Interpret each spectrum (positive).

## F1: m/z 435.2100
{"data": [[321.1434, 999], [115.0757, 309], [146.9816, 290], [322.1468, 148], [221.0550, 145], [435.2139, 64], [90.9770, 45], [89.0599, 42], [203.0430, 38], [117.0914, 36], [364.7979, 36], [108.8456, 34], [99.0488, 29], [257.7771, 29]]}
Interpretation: Ion C18H37NaO8P+, likely [M+Na]+ of C18H37O8P; structure open. Likely class: Organic phosphoric acids and derivatives. Estimated probability 0.96. RT 611 s.
Structure candidates for C18H37O8P [M+Na]+, most likely first: 11% bis(2-butoxyethyl) 2-(4-oxobutoxy)ethyl phosphate, CCCCOCCOP(=O)(OCCOCCCC)OCCOCCCC=O | 8% CCCCOCCOP(=O)(OCCOCCCC)OCCOC(=O)CCC (in silico) | 3% CCCCOCCOP(=O)(OCCOCCCC)OCCOC(=O)C(C)C (in silico) | 78% something else

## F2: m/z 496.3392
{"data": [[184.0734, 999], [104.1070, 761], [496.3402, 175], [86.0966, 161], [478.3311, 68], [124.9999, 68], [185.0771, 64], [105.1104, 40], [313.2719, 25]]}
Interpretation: Lipid: LPC 16:0 (C24H50NO7P, [M+H]+). RT 614 s.

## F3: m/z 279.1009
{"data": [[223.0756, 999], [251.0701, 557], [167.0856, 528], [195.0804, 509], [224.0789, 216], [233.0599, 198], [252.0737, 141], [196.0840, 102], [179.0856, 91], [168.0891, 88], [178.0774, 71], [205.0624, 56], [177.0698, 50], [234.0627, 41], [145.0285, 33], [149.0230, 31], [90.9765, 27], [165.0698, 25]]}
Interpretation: Fragments: 251.0701 C16H11O3+, 233.0599 C16H9O2+, 223.0756 C15H11O2+, 195.0804 C14H11O+, 179.0856 C14H11+, 167.0856 C13H11+. Ion C18H15O3+, likely [M+H]+ of C18H14O3; structure open. Estimated probability 0.97. RT 614 s.
Structure candidates for C18H14O3 [M+H]+, most likely first: 34% 2-ethoxy-3-phenylnaphthalene-1,4-dione, CCOC1=C(c2ccccc2)C(=O)c2ccccc2C1=O | 12% 2-ethoxy-6-phenylnaphthalene-1,4-dione, CCOC1=CC(=O)c2cc(-c3ccccc3)ccc2C1=O | 5% 2-(4-ethoxyphenyl)naphthalene-1,4-dione, CCOc1ccc(C2=CC(=O)c3ccccc3C2=O)cc1 | 3% 2-ethoxy-5-phenylnaphthalene-1,4-dione, CCOC1=CC(=O)c2c(cccc2-c2ccccc2)C1=O | 46% something else

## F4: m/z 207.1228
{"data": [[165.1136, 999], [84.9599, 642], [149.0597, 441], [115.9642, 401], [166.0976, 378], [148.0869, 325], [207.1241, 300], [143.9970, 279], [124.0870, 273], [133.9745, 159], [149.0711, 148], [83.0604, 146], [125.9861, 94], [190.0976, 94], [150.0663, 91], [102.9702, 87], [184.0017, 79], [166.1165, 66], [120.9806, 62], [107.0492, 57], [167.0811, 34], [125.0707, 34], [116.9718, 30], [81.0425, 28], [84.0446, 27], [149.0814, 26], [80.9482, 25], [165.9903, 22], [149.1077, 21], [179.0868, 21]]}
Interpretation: Fragments: 166.0976 C8H12N3O+, 165.1136 C8H13N4+, 149.0711 C8H9N2O+, 148.0869 C8H10N3+, 124.0870 C6H10N3+, 83.0604 C4H7N2+. The ion is C10H15N4O+. Estimated probability 0.96. RT 617 s.

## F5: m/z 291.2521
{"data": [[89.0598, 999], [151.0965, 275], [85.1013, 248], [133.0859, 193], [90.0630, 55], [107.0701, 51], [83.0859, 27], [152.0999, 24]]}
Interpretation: Assigned ions: 151.0965 C6H15O4+, 107.0701 C4H11O3+, 85.1013 C6H13+. Ion C16H35O4+, likely [M+H]+ of C16H34O4; structure open. Likely class: Organooxygen compounds. Estimated probability 1.00. RT 621 s.
Structure candidates for C16H34O4 [M+H]+, most likely first: 30% 2-[2-(2-decoxyethoxy)ethoxy]ethanol, CCCCCCCCCCOCCOCCOCCO | 16% 2-[2-[2-(8-methylnonoxy)ethoxy]ethoxy]ethanol, CC(C)CCCCCCCOCCOCCOCCO | 6% 2-[2-[2-(7-methylnonoxy)ethoxy]ethoxy]ethanol, CCC(C)CCCCCCOCCOCCOCCO | 6% 2-[2-[2-(3-methylnonoxy)ethoxy]ethoxy]ethanol, CCCCCCC(C)CCOCCOCCOCCO | 42% something else

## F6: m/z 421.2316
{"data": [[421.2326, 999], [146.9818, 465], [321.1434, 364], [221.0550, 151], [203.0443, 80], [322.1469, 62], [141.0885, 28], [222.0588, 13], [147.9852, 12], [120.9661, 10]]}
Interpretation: Ion C18H39NaO7P+, likely [M+Na]+ of C18H39O7P; structure open. Likely class: Organic phosphoric acids and derivatives. Estimated probability 1.00. RT 624 s.
Structure candidates for C18H39O7P [M+Na]+, most likely first: 17% Tri(butoxyethyl)phosphate, CCCCOCCOP(=O)(OCCOCCCC)OCCOCCCC | 83% something else

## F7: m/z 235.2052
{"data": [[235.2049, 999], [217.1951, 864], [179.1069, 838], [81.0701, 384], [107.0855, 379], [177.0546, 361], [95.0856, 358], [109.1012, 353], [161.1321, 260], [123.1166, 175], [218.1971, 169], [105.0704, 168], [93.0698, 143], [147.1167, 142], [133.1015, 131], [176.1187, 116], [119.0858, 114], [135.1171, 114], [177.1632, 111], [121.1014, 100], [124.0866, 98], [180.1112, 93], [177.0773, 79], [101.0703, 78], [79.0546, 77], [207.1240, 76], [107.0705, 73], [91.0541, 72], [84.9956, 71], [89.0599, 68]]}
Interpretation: The ion is C16H27O+. Estimated probability 0.99. RT 624 s.

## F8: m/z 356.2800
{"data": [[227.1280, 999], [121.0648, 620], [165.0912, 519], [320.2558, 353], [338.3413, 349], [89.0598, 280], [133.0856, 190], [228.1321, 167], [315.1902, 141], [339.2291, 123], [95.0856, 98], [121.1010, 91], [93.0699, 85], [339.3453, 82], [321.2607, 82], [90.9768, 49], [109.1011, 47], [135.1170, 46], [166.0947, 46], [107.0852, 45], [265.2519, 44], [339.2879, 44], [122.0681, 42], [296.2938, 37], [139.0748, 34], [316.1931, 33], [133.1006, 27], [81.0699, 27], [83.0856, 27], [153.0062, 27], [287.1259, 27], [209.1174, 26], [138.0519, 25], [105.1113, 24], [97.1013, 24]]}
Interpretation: Fragment formulas: 227.1280 C12H19O4+, 165.0912 C10H13O2+, 121.0648 C8H9O+, 95.0856 C7H11+. Ion C20H38NO4+, likely [M+NH4]+ of C20H34O4; structure open. Likely class: Benzene and substituted derivatives. Estimated probability 0.92. RT 626 s.
Structure candidates for C20H34O4 [M+NH4]+, most likely first: 49% CC(C)(C)CC(C)(C)c1ccc(OCCOCCOCCO)cc1 | 51% something else

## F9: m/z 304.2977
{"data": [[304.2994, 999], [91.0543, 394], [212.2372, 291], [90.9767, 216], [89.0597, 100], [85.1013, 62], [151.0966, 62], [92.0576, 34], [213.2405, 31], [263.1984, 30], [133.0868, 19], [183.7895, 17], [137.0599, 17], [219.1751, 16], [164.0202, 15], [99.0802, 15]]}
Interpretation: Fragment formulas: 212.2372 C14H30N+, 91.0543 C7H7+. Benzododecinium, CCCCCCCCCCCC[N+](C)(C)Cc1ccccc1 or a close isomer (C21H38N, [M]+). Likely class: Benzene and substituted derivatives. Estimated probability 0.92. RT 628 s.
Structure candidates for C21H38N [M]+, most likely first: 92% Benzododecinium, CCCCCCCCCCCC[N+](C)(C)Cc1ccccc1 | 8% something else

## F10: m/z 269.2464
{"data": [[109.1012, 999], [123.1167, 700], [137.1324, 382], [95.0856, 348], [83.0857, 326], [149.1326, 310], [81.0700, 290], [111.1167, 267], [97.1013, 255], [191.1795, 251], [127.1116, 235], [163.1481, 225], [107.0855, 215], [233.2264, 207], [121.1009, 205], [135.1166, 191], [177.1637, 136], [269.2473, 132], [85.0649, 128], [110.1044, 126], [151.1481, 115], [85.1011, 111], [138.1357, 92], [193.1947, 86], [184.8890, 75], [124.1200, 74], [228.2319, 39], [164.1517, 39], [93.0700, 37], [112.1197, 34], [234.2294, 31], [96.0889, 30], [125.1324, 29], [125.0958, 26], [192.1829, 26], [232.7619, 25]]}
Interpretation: Ion C17H33O2+, likely [M+H]+ of C17H32O2; structure open. Estimated probability 0.85. RT 631 s.
Structure candidates for C17H32O2 [M+H]+, most likely first: 16% CC(O)CC1C(C)(O)CCC2C(C)(C)CCCC21C | 84% something else

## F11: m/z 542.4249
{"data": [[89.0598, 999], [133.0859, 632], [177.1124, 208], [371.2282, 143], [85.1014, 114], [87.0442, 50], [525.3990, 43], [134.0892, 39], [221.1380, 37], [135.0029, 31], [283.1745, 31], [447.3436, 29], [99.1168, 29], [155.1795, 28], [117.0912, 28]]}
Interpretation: Fragments: 177.1124 C8H17O4+, 133.0859 C6H13O3+, 89.0598 C4H9O2+. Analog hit: Polidocanol | CCCCCCCCCCCCOCCOCCOCCOCCOCCOCCOCCOCCOCCO | [M+NH4]+ | delta -58.0419 | -C3H6O. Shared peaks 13, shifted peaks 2. Likely C27H56O9, observed as [M+NH4]+. The formula is firmer than the structure. RT 633 s.

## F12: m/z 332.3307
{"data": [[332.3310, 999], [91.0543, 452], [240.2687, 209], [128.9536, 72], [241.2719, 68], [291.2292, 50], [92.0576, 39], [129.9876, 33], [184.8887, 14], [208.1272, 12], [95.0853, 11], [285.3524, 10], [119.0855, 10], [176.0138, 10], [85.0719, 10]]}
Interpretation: Benzyl-dimethyl-tetradecylammonium, CCCCCCCCCCCCCC[N+](C)(C)Cc1ccccc1 or a close isomer (C23H42N, [M]+). Estimated probability 0.90. RT 636 s.
Structure candidates for C23H42N [M]+, most likely first: 90% Benzyl-dimethyl-tetradecylammonium, CCCCCCCCCCCCCC[N+](C)(C)Cc1ccccc1 | 10% something else

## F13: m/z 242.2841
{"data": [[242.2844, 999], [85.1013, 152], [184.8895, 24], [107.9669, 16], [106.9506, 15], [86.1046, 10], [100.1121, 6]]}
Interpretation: The ion is C16H36N+. Likely class: Organonitrogen compounds. Estimated probability 0.99. RT 638 s.

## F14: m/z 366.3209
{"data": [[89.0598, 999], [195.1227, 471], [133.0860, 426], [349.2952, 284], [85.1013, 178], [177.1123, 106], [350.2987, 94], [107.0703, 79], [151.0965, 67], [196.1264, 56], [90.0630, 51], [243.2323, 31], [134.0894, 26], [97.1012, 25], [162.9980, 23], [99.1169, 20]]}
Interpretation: Ion C19H44NO5+, likely [M+NH4]+ of C19H40O5; structure open. Likely class: Organooxygen compounds. Estimated probability 0.99. RT 638 s.
Structure candidates for C19H40O5 [M+NH4]+, most likely first: 49% 2-[2-[2-(2-undecoxyethoxy)ethoxy]ethoxy]ethanol, CCCCCCCCCCCOCCOCCOCCOCCO | 51% something else

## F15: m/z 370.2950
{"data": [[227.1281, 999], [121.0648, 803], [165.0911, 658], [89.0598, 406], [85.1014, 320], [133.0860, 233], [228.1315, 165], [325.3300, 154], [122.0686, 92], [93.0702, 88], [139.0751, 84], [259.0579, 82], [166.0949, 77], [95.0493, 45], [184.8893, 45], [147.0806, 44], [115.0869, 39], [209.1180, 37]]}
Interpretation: Fragments: 227.1281 C12H19O4+, 121.0648 C8H9O+. Ion C21H40NO4+, likely [M+NH4]+ of C21H36O4; structure open. Estimated probability 0.98. RT 643 s.
Structure candidates for C21H36O4 [M+NH4]+, most likely first: 29% CCCCCCC(C)(C)c1ccc(OCCOCCOCCO)cc1 | 71% something else

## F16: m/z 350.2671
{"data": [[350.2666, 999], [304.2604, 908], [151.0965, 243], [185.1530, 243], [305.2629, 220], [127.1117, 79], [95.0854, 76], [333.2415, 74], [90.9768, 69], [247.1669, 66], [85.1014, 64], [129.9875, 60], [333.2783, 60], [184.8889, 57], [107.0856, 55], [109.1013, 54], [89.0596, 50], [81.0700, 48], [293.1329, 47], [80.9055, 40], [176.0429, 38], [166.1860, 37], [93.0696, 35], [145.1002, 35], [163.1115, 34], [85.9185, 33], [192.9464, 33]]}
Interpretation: The ion is C19H37NNaO3+. This ion alone may not settle the call. Estimated probability 0.93. RT 646 s.

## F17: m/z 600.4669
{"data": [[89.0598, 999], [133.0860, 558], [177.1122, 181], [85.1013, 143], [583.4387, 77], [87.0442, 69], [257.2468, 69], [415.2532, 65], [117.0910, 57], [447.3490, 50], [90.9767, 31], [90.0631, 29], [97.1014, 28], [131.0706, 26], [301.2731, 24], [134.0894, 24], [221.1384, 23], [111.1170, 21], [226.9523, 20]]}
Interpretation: Losses: H3N (ammonia) to 583.4387. C30H62O10, [M+NH4]+: Polidocanol or an isomer (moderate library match). CCCCCCCCCCCCOCCOCCOCCOCCOCCOCCOCCOCCOCCO The spectrum does not place double bonds or branches. RT 650 s.

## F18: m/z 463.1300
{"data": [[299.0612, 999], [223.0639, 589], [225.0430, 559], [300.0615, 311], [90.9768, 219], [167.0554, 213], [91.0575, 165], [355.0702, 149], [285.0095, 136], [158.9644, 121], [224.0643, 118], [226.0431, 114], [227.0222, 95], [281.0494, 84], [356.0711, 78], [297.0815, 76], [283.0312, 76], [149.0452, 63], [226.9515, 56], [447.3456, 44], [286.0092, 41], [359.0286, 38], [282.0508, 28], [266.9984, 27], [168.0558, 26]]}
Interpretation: Fragment formulas: 356.0711 C20H13F3NS+, 91.0575 C4H11S+. The ion is C23H22F3N2O3S+. Estimated probability 0.99. RT 654 s.

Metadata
Source given for the study: environmental samples
Acquired on: Q Exactive
Preparation in this study: Seawater extracted on PPL solid-phase cartridges, eluted with methanol; LC-MS/MS in positive mode on a Q Exactive.
Material: seawater dissolved organic matter
Extract: PPL solid-phase extraction
Method: positive mode
Project: Marine DOM Hawaii K-Bay Survey
